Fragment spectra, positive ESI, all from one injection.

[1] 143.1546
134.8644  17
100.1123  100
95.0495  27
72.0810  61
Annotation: Composition C8H19N2+; not identified further. It comes off at 7.5 min. Collision energy 30.
Fragment ions: 72.0810: C4H10N+ (C4H9N lost) | 100.1123: C6H14N+ (C2H5N lost)

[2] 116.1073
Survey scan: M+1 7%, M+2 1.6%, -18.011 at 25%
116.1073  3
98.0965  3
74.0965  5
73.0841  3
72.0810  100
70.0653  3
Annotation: Composition C6H14NO+; not identified further. It comes off at 7.6 min. Collision energy 30.
Fragment ions: 72.0810: C4H10N+ (C2H4O lost) | 74.0965: C4H12N+ (C2H2O lost) | 116.1073: C6H14NO+ (precursor)

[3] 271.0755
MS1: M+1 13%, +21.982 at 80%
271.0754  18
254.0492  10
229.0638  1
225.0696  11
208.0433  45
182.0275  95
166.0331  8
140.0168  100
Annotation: Composition C11H15N2O4S+; not identified further. It comes off at 7.7 min. Collision energy 30.
Fragment ions: 140.0168: C6H6NOS+ (C5H9NO3 lost) | 166.0331: C8H8NOS+ (C3H7NO3 lost) | 182.0275: C8H8NO2S+ (C3H7NO2 lost) | 208.0433: C10H10NO2S+ (CH5NO2 lost) | 225.0696: C10H13N2O2S+ (CH2O2 lost) | 254.0492: C11H12NO4S+ (NH3 lost) | 271.0754: C11H15N2O4S+ (precursor)

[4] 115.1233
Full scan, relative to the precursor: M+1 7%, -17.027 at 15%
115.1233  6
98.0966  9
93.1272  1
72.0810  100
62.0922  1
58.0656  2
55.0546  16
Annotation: C6H15N2+; most likely C6H14N2 as [M+H]+. No structure assigned. It comes off at 7.7 min. Collision energy 30.
Fragment ions: 55.0546: C4H7+ (C2H8N2 lost) | 72.0810: C4H10N+ (C2H5N lost) | 98.0966: C6H12N+ (NH3 lost) | 115.1233: C6H15N2+ (precursor)
Structure candidates for C6H14N2 [M+H]+, most likely first: 2,4,5-trimethylimidazolidine, CC1NC(C)C(C)N1 (0.04) | 2-methyl-1,3-diazepane, CC1NCCCCN1 (0.04) | N'-ethenylbutane-1,4-diamine, C=CNCCCCN (0.04) | 2-(aziridin-1-yl)-2-methylpropan-1-amine, CC(C)(CN)N1CC1 (0.03) | other (0.85)

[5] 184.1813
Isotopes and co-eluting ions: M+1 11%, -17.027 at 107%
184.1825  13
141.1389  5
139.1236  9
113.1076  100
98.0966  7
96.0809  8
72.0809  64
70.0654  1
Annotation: Composition C10H22N3+; not identified further. It comes off at 7.6 min. Collision energy 30.
Fragment ions: 72.0809: C4H10N+ (C6H12N2 lost) | 96.0809: C6H10N+ (C4H12N2 lost) | 98.0966: C6H12N+ (C4H10N2 lost) | 113.1076: C6H13N2+ (C4H9N lost) | 139.1236: C8H15N2+ (C2H7N lost) | 141.1389: C8H17N2+ (C2H5N lost) | 184.1825: C10H22N3+ (precursor)

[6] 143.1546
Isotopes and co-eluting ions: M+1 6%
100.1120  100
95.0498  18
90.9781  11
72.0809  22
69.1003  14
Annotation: Composition C8H19N2+; not identified further. It comes off at 7.7 min. Collision energy 30.
Fragment ions: 72.0809: C4H10N+ (C4H9N lost) | 100.1120: C6H14N+ (C2H5N lost)

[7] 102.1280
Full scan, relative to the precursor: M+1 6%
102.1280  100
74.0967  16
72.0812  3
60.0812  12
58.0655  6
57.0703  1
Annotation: Composition C6H16N+; not identified further. Class: Organonitrogen compounds. It comes off at 7.6 min. Collision energy 30.
Fragment ions: 57.0703: C4H9+ (C2H7N lost) | 58.0655: C3H8N+ (C3H8 lost) | 60.0812: C3H10N+ (C3H6 lost) | 72.0812: C4H10N+ (C2H6 lost) | 74.0967: C4H12N+ (C2H4 lost) | 102.1280: C6H16N+ (precursor)

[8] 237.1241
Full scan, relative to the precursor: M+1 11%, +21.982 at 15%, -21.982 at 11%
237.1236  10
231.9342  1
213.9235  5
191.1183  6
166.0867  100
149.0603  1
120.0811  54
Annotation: C12H17N2O3+; most likely C12H16N2O3 as [M+H]+. No structure assigned. Class: Carboxylic acids and derivatives. It comes off at 7.6 min. Collision energy 30.
Fragment ions: 120.0811: C8H10N+ (C4H7NO3 lost) | 166.0867: C9H12NO2+ (C3H5NO lost) | 191.1183: C11H15N2O+ (CH2O2 lost) | 237.1236: C12H17N2O3+ (precursor)
Structure candidates for C12H16N2O3 [M+H]+, most likely first: Ala-phe, CC(N)C(=O)NC(Cc1ccccc1)C(=O)O (0.31) | other (0.69)

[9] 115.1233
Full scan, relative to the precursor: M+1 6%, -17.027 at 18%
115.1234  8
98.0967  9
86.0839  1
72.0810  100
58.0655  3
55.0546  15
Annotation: C6H15N2+; most likely C6H14N2 as [M+H]+. No structure assigned. It comes off at 7.6 min. Collision energy 30.
Fragment ions: 55.0546: C4H7+ (C2H8N2 lost) | 72.0810: C4H10N+ (C2H5N lost) | 98.0967: C6H12N+ (NH3 lost) | 115.1234: C6H15N2+ (precursor)
Structure candidates for C6H14N2 [M+H]+, most likely first: 2,4,5-trimethylimidazolidine, CC1NC(C)C(C)N1 (0.04) | 2-methyl-1,3-diazepane, CC1NCCCCN1 (0.04) | N'-ethenylbutane-1,4-diamine, C=CNCCCCN (0.04) | 2-(aziridin-1-yl)-2-methylpropan-1-amine, CC(C)(CN)N1CC1 (0.03) | other (0.85)

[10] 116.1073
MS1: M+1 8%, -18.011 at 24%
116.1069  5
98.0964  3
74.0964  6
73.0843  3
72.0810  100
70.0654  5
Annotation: Composition C6H14NO+; not identified further. It comes off at 7.7 min. Collision energy 30.
Fragment ions: 70.0654: C4H8N+ (C2H6O lost) | 72.0810: C4H10N+ (C2H4O lost) | 74.0964: C4H12N+ (C2H2O lost) | 116.1069: C6H14NO+ (precursor)

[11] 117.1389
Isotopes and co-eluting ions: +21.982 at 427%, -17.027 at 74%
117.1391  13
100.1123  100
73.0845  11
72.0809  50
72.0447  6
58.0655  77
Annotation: C6H17N2+; most likely C6H16N2 as [M+H]+. No structure assigned. Class: Organonitrogen compounds. It comes off at 7.7 min. Collision energy 30.
Fragment ions: 58.0655: C3H8N+ (C3H9N lost) | 72.0809: C4H10N+ (C2H7N lost) | 100.1123: C6H14N+ (NH3 lost) | 117.1391: C6H17N2+ (precursor)

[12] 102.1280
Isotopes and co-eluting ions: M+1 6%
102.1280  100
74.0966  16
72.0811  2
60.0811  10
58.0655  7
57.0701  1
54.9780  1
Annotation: Composition C6H16N+; not identified further. Class: Organonitrogen compounds. It comes off at 7.6 min. Collision energy 30.
Fragment ions: 57.0701: C4H9+ (C2H7N lost) | 58.0655: C3H8N+ (C3H8 lost) | 60.0811: C3H10N+ (C3H6 lost) | 72.0811: C4H10N+ (C2H6 lost) | 74.0966: C4H12N+ (C2H4 lost) | 102.1280: C6H16N+ (precursor)

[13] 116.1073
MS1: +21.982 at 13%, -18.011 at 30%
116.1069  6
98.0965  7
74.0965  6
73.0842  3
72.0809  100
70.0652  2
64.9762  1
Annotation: Composition C6H14NO+; not identified further. It comes off at 7.6 min. Collision energy 30.
Fragment ions: 72.0809: C4H10N+ (C2H4O lost) | 74.0965: C4H12N+ (C2H2O lost) | 98.0965: C6H12N+ (H2O lost) | 116.1069: C6H14NO+ (precursor)

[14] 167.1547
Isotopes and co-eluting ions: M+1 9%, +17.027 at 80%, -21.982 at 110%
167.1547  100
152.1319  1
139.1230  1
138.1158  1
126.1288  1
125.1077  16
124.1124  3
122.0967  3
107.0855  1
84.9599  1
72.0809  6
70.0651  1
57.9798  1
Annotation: Composition C10H19N2+; not identified further. It comes off at 7.6 min. Collision energy 30.
Fragment ions: 70.0651: C4H8N+ (C6H11N lost) | 72.0809: C4H10N+ (C6H9N lost) | 107.0855: C8H11+ (C2H8N2 lost) | 122.0967: C8H12N+ (C2H7N lost) | 124.1124: C8H14N+ (C2H5N lost) | 125.1077: C7H13N2+ (C3H6 lost) | 126.1288: C8H16N+ (C2H3N lost) | 139.1230: C8H15N2+ (C2H4 lost) | 167.1547: C10H19N2+ (precursor)

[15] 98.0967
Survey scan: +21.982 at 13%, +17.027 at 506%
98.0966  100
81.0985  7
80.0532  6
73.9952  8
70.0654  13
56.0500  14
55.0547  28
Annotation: Composition C6H12N+; not identified further. It comes off at 7.6 min. Collision energy 30.
Fragment ions: 55.0547: C4H7+ (C2H5N lost) | 56.0500: C3H6N+ (C3H6 lost) | 70.0654: C4H8N+ (C2H4 lost) | 98.0966: C6H12N+ (precursor)

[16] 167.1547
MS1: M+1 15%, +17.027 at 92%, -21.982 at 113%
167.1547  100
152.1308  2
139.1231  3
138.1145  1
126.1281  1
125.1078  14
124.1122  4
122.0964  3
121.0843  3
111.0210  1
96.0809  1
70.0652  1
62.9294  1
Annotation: Composition C10H19N2+; not identified further. It comes off at 7.6 min. Collision energy 30.
Fragment ions: 70.0652: C4H8N+ (C6H11N lost) | 122.0964: C8H12N+ (C2H7N lost) | 124.1122: C8H14N+ (C2H5N lost) | 125.1078: C7H13N2+ (C3H6 lost) | 126.1281: C8H16N+ (C2H3N lost) | 139.1231: C8H15N2+ (C2H4 lost) | 167.1547: C10H19N2+ (precursor)

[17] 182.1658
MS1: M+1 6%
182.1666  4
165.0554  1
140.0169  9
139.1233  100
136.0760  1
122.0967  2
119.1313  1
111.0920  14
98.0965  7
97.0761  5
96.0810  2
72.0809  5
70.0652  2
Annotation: C10H20N3+; most likely C10H19N3 as [M+H]+. No structure assigned. It comes off at 7.6 min. Collision energy 30.
Fragment ions: 72.0809: C4H10N+ (C6H10N2 lost) | 97.0761: C5H9N2+ (C5H11N lost) | 98.0965: C6H12N+ (C4H8N2 lost) | 111.0920: C6H11N2+ (C4H9N lost) | 139.1233: C8H15N2+ (C2H5N lost) | 182.1666: C10H20N3+ (precursor)

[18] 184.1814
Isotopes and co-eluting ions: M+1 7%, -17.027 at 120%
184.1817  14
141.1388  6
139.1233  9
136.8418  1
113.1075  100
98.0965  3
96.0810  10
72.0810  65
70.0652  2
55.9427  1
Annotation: Composition C10H22N3+; not identified further. It comes off at 7.7 min. Collision energy 30.
Fragment ions: 72.0810: C4H10N+ (C6H12N2 lost) | 96.0810: C6H10N+ (C4H12N2 lost) | 113.1075: C6H13N2+ (C4H9N lost) | 139.1233: C8H15N2+ (C2H7N lost) | 141.1388: C8H17N2+ (C2H5N lost) | 184.1817: C10H22N3+ (precursor)

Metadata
Organism or sample type: Homo sapiens
Acquired on: Thermo Q Exactive Plus Orbitrap
Study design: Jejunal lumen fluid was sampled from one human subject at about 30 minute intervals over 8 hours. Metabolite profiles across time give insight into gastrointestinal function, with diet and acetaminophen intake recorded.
Sample metadata: method: HILIC, positive mode; time: time point 15; material: jejunum lumen supernatant; factor: Time point 15
Dataset: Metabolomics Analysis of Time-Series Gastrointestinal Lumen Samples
